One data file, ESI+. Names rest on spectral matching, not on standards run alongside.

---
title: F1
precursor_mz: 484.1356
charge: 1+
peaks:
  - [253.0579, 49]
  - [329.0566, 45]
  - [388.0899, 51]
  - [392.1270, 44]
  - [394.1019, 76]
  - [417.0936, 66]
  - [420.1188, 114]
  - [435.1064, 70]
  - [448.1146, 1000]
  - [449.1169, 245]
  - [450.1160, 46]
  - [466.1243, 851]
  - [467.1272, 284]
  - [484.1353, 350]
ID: Level 4: C22H17F3N7O3+. tR 3.2 min.
Assigned peaks: 388.0899 = C19H13F3N3O3+ loss of C3H4N4; 420.1188 = C21H13F3N7+ loss of CH2O2 + H2O; 448.1146 = C22H13F3N7O+ loss of 2 H2O; 466.1243 = C22H15F3N7O2+ loss of H2O; 484.1353 = precursor

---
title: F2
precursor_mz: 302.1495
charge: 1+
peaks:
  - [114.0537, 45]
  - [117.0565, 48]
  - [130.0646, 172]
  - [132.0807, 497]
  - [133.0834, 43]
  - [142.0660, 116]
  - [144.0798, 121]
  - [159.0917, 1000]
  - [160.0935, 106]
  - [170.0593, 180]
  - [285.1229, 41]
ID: [M+H]+ of C16H19N3O3. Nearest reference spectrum trp-pro, NC(Cc1c[nH]c2ccccc12)C(=O)N1CCCC1C(=O)O; the fit is partial, so an isomer is as likely. Class: Carboxylic acids and derivatives. tR 2.8 min.
Assigned peaks: 132.0807 = C9H10N+; 144.0798 = C10H10N+; 159.0917 = C10H11N2+; 170.0593 = C11H8NO+; 285.1229 = C16H17N2O3+ loss of NH3

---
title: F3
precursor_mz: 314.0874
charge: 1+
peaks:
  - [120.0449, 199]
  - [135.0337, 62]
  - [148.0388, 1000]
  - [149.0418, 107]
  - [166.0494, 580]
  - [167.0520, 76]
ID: Likely formula C13H15NO8 ([M+H]+, ion C13H16NO8+). tR 2.7 min.
Assigned peaks: 120.0449 = C7H6NO+; 148.0388 = C8H6NO2+; 166.0494 = C8H8NO3+

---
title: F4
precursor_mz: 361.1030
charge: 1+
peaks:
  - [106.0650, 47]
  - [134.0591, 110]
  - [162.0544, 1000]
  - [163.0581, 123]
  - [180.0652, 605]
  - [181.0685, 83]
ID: Likely formula C17H16N2O7 ([M+H]+, ion C17H17N2O7+). tR 3.3 min.
Assigned peaks: 106.0650 = C7H8N+; 134.0591 = C8H8NO+; 162.0544 = C9H8NO2+; 180.0652 = C9H10NO3+

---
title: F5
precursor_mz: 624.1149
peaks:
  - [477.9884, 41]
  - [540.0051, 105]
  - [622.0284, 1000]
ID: No annotation. tR 1.6 min.

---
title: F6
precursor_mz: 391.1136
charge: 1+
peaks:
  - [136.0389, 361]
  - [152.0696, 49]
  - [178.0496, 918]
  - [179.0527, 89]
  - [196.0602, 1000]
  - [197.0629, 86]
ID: Composition C18H19N2O8+; not identified further. Class: Benzene and substituted derivatives. tR 1.6 min.
Assigned peaks: 136.0389 = C7H6NO2+; 152.0696 = C8H10NO2+; 178.0496 = C9H8NO3+; 196.0602 = C9H10NO4+

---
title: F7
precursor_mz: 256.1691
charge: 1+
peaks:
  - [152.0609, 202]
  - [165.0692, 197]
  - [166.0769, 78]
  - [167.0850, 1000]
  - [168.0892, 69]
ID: Composition C17H22NO+; not identified further. Class: Benzene and substituted derivatives. tR 4.1 min.
Assigned peaks: 167.0850 = C13H11+ loss of C4H11NO

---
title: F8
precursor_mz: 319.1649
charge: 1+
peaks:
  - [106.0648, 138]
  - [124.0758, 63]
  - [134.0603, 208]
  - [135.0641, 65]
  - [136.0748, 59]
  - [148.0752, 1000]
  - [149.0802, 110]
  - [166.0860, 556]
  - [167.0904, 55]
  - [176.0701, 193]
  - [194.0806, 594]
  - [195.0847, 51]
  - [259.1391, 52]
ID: Likely formula C17H22N2O4 ([M+H]+, ion C17H23N2O4+). tR 3.8 min.
Assigned peaks: 106.0648 = C7H8N+; 124.0758 = C7H10NO+; 134.0603 = C8H8NO+; 136.0748 = C8H10NO+; 148.0752 = C9H10NO+; 166.0860 = C9H12NO2+; 176.0701 = C10H10NO2+; 194.0806 = C10H12NO3+

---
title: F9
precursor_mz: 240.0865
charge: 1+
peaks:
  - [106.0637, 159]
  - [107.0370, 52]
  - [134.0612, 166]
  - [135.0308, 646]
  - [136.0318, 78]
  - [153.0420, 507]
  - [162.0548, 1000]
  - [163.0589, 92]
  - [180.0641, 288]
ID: Likely formula C11H13NO5 ([M+H]+, ion C11H14NO5+). Class: Carboxylic acids and derivatives. tR 3.0 min.
Assigned peaks: 106.0637 = C7H8N+; 134.0612 = C8H8NO+; 162.0548 = C9H8NO2+ loss of C2H6O3; 180.0641 = C9H10NO3+ loss of C2H4O2

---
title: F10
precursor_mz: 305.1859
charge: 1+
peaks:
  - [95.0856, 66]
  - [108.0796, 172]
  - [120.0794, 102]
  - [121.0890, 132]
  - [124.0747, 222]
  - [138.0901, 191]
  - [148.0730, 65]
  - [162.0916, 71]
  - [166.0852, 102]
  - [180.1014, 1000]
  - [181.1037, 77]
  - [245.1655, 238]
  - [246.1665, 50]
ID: Composition C17H25N2O3+; not identified further. tR 3.7 min.
Assigned peaks: 95.0856 = C7H11+; 108.0796 = C7H10N+; 120.0794 = C8H10N+; 124.0747 = C7H10NO+; 138.0901 = C8H12NO+; 162.0916 = C10H12NO+; 166.0852 = C9H12NO2+; 180.1014 = C10H14NO2+; 245.1655 = C15H21N2O+ loss of C2H4O2

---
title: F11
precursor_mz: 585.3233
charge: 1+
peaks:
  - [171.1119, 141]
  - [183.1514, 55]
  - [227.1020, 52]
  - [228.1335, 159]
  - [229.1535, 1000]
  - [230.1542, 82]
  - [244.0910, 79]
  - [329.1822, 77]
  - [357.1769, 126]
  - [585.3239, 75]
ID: Likely formula C26H44N6O9 ([M+H]+, ion C26H45N6O9+). Class: Polypeptides. tR 3.0 min.
Assigned peaks: 171.1119 = C8H15N2O2+; 228.1335 = C10H18N3O3+; 229.1535 = C11H21N2O3+; 357.1769 = C15H25N4O6+; 585.3239 = precursor

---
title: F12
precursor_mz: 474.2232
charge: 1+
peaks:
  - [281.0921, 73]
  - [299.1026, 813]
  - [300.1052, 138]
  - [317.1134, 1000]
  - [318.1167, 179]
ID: Composition C24H32N3O7+; not identified further. tR 3.4 min.
Assigned peaks: 281.0921 = C16H13N2O3+; 299.1026 = C16H15N2O4+; 317.1134 = C16H17N2O5+

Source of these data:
Source: Homo sapiens
Mass spectrometer: impact
Material: feces
Treatment: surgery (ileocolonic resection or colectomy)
Clinical group: Crohn's disease
Data set: SEED Grants - IBD Fecal
MassIVE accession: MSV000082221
